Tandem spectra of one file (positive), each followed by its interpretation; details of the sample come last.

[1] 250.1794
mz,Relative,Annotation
250.179,100,precursor
150.127,48,C10H16N+ loss of C5H8O2
101.059,20,C5H9O2+ loss of C10H15N
55.054,10,C4H7+ loss of C11H17NO2
83.049,6,C5H7O+ loss of C10H17NO
59.049,3,C3H7O+ loss of C12H17NO
151.131,2,
207.065,2,
204.101,2,
189.090,2,
114.055,2,
191.070,1,
232.095,1,
Call: Ion formula C15H24NO2+; adduct and structure open. Estimated probability 1.00. RT 187 s.

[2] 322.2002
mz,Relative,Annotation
322.200,100,precursor
222.148,44,C13H20NO2+ loss of C5H8O2
101.059,13,C5H9O2+
55.054,6,C4H7+
303.158,5,
95.049,5,C6H7O+
181.122,4,C11H17O2+ loss of C7H11NO2
83.049,4,C5H7O+
304.161,4,
223.152,4,
163.111,4,C11H15O+ loss of C7H13NO3
123.044,3,C7H7O2+ loss of C11H21NO2
121.101,3,C9H13+
210.112,3,C11H16NO3+ loss of C7H12O
191.069,3,C11H11O3+ loss of C7H17NO
285.148,2,
86.096,2,C5H12N+
262.179,2,C16H24NO2+ loss of C2H4O2
286.151,2,
243.064,2,
145.101,2,
182.125,2,
267.137,1,
85.064,1,
136.075,1,
161.096,1,
141.054,1,
268.141,1,
164.115,1,
119.085,1,
281.183,1,
59.049,1,
193.085,1,
257.152,1,
67.054,1,
175.111,1,
Call: Ion formula C18H28NO4+; adduct and structure open. Estimated probability 0.90. RT 207 s.

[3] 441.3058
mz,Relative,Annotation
86.096,100,C5H12N+
213.159,88,C11H21N2O2+
185.164,65,C10H21N2O+
116.070,43,C5H10NO2+
229.154,32,C11H21N2O3+
326.243,14,C17H32N3O3+ loss of C5H9NO2
72.081,10,C4H10N+
214.163,7,
70.065,6,C4H8N+
281.221,4,
120.081,3,
186.168,3,
69.070,3,
87.100,3,
358.984,2,
Call: C22H41N4O5+; most likely C22H40N4O5 as [M+H]+. No structure assigned. Estimated probability 0.98. RT 203 s.

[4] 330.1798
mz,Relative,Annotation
144.080,100,C10H10N+ loss of C8H14N2O3
171.091,18,C11H11N2+ loss of C7H13NO3
313.153,12,C18H21N2O3+ loss of NH3
156.080,12,C11H10N+ loss of C7H14N2O3
182.059,11,C12H8NO+ loss of C6H16N2O2
141.102,10,C7H13N2O+ loss of C11H11NO2
170.060,8,C11H8NO+ loss of C7H16N2O2
72.081,8,C4H10N+
145.084,6,
173.107,5,C11H13N2+ loss of C7H11NO3
86.096,5,C5H12N+
330.178,4,precursor
128.107,4,
163.072,3,
109.101,3,
187.108,3,
154.065,3,
95.085,3,
156.100,2,
Call: C18H24N3O3+; most likely C18H23N3O3 as [M+H]+. No structure assigned. Class: Carboxylic acids and derivatives. Estimated probability 0.98. RT 205 s.
Chance of each structure for C18H23N3O3 [M+H]+: CC(C)CC(NC(=O)C1Cc2c([nH]c3ccccc23)CN1)C(=O)O (in silico), p=0.10 | CCC(C)C(NC(=O)C1Cc2c([nH]c3ccccc23)CN1)C(=O)O (in silico), p=0.03 | none of these, p=0.87

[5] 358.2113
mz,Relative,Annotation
86.096,100,C5H12N+
285.195,74,C18H25N2O+ loss of C2H3NO2
341.184,72,C20H25N2O3+ loss of NH3
358.211,60,precursor
199.180,45,C11H23N2O+ loss of C9H5NO2
180.080,34,C13H10N+ loss of C7H18N2O3
130.065,32,C9H8N+
144.101,26,C7H14NO2+
227.175,21,C12H23N2O2+ loss of C8H5NO
144.080,19,C10H10N+
268.169,17,C18H22NO+ loss of C2H6N2O2
70.065,16,C4H8N+
306.148,14,
342.188,11,
188.070,11,C11H10NO2+ loss of C9H18N2O
323.174,10,C20H23N2O2+ loss of H2O + NH3
295.180,10,C19H23N2O+ loss of CH5NO2
154.122,9,C9H16NO+
286.198,8,
312.206,8,C19H26N3O+ loss of CH2O2
245.185,8,
187.144,8,C9H19N2O2+ loss of C11H9NO
297.196,7,C19H25N2O+ loss of CH3NO2
278.153,6,C19H20NO+ loss of CH8N2O2
172.075,6,C11H10NO+ loss of C9H18N2O2
280.170,5,C19H22NO+ loss of CH6N2O2
137.096,5,C9H13O+
95.085,5,C7H11+
168.080,5,C12H10N+ loss of C8H18N2O3
201.089,5,
132.080,4,C9H10N+
171.149,4,
109.101,4,
93.070,4,
170.096,4,
69.070,3,
Call: C20H28N3O3+; most likely C20H27N3O3 as [M+H]+. No structure assigned. Estimated probability 0.84. RT 204 s.
Chance of each structure for C20H27N3O3 [M+H]+: NC(=O)CCCCCCCC1NC(C(=O)O)Cc2c1[nH]c1ccccc21 (in silico), p=0.21 | none of these, p=0.79

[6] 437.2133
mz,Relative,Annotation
437.214,100,precursor
419.204,30,C21H32NaO7+ loss of H2O
420.206,4,
418.190,4,
401.195,4,
185.044,3,C8H9O5+
376.202,2,
325.069,2,
340.162,2,
323.054,2,
315.064,2,
149.023,2,C8H5O3+
287.071,2,
316.070,1,
201.054,1,C12H9O3+
86.096,1,
70.065,1,
403.101,1,
400.181,1,
263.162,1,
299.070,1,
84.081,1,
305.173,1,
383.182,1,
317.173,1,
295.060,1,
193.049,1,
120.080,1,
219.065,1,
313.069,1,
321.166,1,
231.064,1,
Call: C21H34NaO8+; most likely C21H34O8 as [M+Na]+. No structure assigned. Estimated probability 0.91. RT 204 s.

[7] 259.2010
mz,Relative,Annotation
160.133,100,C8H18NO2+ loss of C5H9NO
72.081,93,C4H10N+ loss of C9H17NO3
86.096,70,C5H12N+ loss of C8H15NO3
218.138,14,
259.201,12,precursor
146.117,11,
185.164,10,C10H21N2O+ loss of C3H6O2
231.064,9,
172.133,8,
158.117,7,
112.112,6,C7H14N+ loss of C6H13NO3
55.054,5,C4H7+
161.136,5,
73.084,2,
213.159,2,
87.099,2,
203.070,2,
200.128,2,
Call: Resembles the [M+H]+ spectrum of ValylIsoleucine (CCC(C)C(NC(=O)C(N)C(C)C)C(=O)O, m/z 231.1703); the precursor differs by +C2H4. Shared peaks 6, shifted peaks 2. So [M+H]+ of C13H26N2O3. Treat the relationship as a lead only. RT 207 s.

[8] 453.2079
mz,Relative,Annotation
453.208,100,precursor
435.198,42,C21H32NaO8+ loss of H2O
436.202,6,
417.190,6,
335.182,4,C17H28NaO5+ loss of C4H6O4
305.170,4,
320.170,4,
195.098,3,C9H16NaO3+
86.096,2,
391.212,2,
297.028,2,
321.171,2,
434.182,2,
70.065,2,
165.088,2,C8H14NaO2+
291.053,2,
351.177,2,
116.070,1,
149.023,1,
333.166,1,
389.192,1,
261.075,1,
407.202,1,
72.081,1,
413.263,1,
399.177,1,
217.086,1,
304.027,1,
418.192,1,
Call: C21H34NaO9+; most likely C21H34O9 as [M+Na]+. No structure assigned. Estimated probability 0.91. RT 185 s.

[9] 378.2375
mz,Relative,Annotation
86.096,100,C5H12N+
185.164,58,C10H21N2O+ loss of C10H11NO3
120.080,35,C8H10N+
72.081,30,C4H10N+
233.164,24,C14H21N2O+ loss of C6H11NO3
213.159,24,C11H21N2O2+ loss of C9H11NO2
360.148,7,
166.086,7,C9H12NO2+
109.101,6,C8H13+
261.159,6,C15H21N2O2+ loss of C5H11NO2
265.154,5,C14H21N2O3+ loss of C6H11NO
186.168,4,
195.064,3,
145.101,3,
69.070,3,
87.099,3,
87.044,2,
359.184,2,
214.163,2,
69.033,2,
85.028,2,
Call: C20H32N3O4+; most likely C20H31N3O4 as [M+H]+. No structure assigned. Estimated probability 0.97. RT 202 s.
Chance of each structure for C20H31N3O4 [M+H]+: Ile-Phe-Val, CCC(C)C(N)C(=O)NC(Cc1ccccc1)C(=O)NC(C(=O)O)C(C)C, p=0.23 | Leu-Phe-Val, CC(C)CC(N)C(=O)NC(Cc1ccccc1)C(=O)NC(C(=O)O)C(C)C, p=0.05 | Leu-Val-Phe, CC(C)CC(N)C(=O)NC(C(=O)NC(Cc1ccccc1)C(=O)O)C(C)C, p=0.04 | none of these, p=0.68

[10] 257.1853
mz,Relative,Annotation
144.102,100,C7H14NO2+ loss of C6H11NO
86.096,26,C5H12N+ loss of C8H13NO3
70.065,11,C4H8N+ loss of C9H17NO3
257.186,11,precursor
165.088,5,
151.072,5,
145.105,4,
229.084,2,
Call: C13H25N2O3+; most likely C13H24N2O3 as [M+H]+. No structure assigned. Class: Carboxylic acids and derivatives. Estimated probability 0.96. RT 186 s.
Chance of each structure for C13H24N2O3 [M+H]+: CCOC(=O)C1CCCN1C(=O)C(N)C(C)CC, p=0.45 | none of these, p=0.55

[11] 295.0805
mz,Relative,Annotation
235.059,100,C12H11O5+ loss of C2H4O2
207.065,80,C11H11O4+ loss of C3H4O3
295.080,64,precursor
203.070,46,C12H11O3+ loss of C2H4O4
259.059,45,C14H11O5+ loss of 2 H2O
231.065,44,C13H11O4+ loss of CH2O2 + H2O
205.085,37,C12H13O3+ loss of C2H2O4
233.079,21,C13H13O4+ loss of CH2O3
277.070,18,C14H13O6+ loss of H2O
221.080,15,C12H13O4+ loss of C2H2O3
177.090,13,C11H13O2+ loss of C3H2O5
189.054,12,C11H9O3+ loss of C3H6O4
207.099,11,
69.033,10,C4H5O+
175.075,10,C11H11O2+ loss of C3H4O5
163.075,10,C10H11O2+ loss of C4H4O5
235.025,9,
191.070,9,C11H11O3+ loss of C3H4O4
249.075,8,C13H13O5+ loss of CH2O2
123.116,7,
251.090,7,C13H15O5+ loss of CO2
236.063,7,
248.136,7,
187.075,6,C12H11O2+ loss of C2H4O5
102.091,6,
209.044,6,C10H9O5+ loss of C4H6O2
191.033,6,C10H7O4+ loss of C4H8O3
215.070,6,C13H11O3+ loss of CH4O4
81.070,6,C6H9+
258.084,5,
194.117,5,
189.090,5,C12H13O2+ loss of C2H2O5
202.108,5,
208.068,5,
123.080,4,C8H11O+ loss of C6H4O6
143.094,4,
Call: Ion formula C14H15O7+; adduct and structure open. Estimated probability 0.99. RT 198 s.

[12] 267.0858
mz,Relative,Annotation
217.049,100,C12H9O4+ loss of CH6O2
193.049,64,C10H9O4+ loss of C3H6O2
235.059,36,C12H11O5+ loss of CH4O
207.113,28,
189.054,21,C11H9O3+ loss of C2H6O3
165.102,20,
249.075,8,C13H13O5+ loss of H2O
85.028,8,C4H5O2+ loss of C9H10O4
225.123,7,
181.049,7,C9H9O4+ loss of C4H6O2
136.061,6,
218.052,6,
123.044,5,C7H7O2+ loss of C6H8O4
204.115,4,
150.091,4,
209.044,4,
120.081,3,
81.070,3,
232.096,3,
123.116,3,
194.053,3,
100.039,3,
183.065,3,
200.146,3,
249.121,3,
189.088,3,
223.060,2,
116.107,2,
168.101,2,
72.081,2,
248.099,2,
165.054,2,
144.080,2,
95.085,2,
139.039,2,
236.063,2,
Call: C13H15O6+; most likely C13H14O6 as [M+H]+. No structure assigned. Estimated probability 0.94. RT 184 s.

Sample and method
Organism or sample type: Alternaria
Mass spectrometer: Q Exactive
Extract: ethyl acetate
Time: 3 weeks
Method: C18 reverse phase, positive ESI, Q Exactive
Material: fungal culture extract
Study: Chemical and Genetic Fungal Diversity
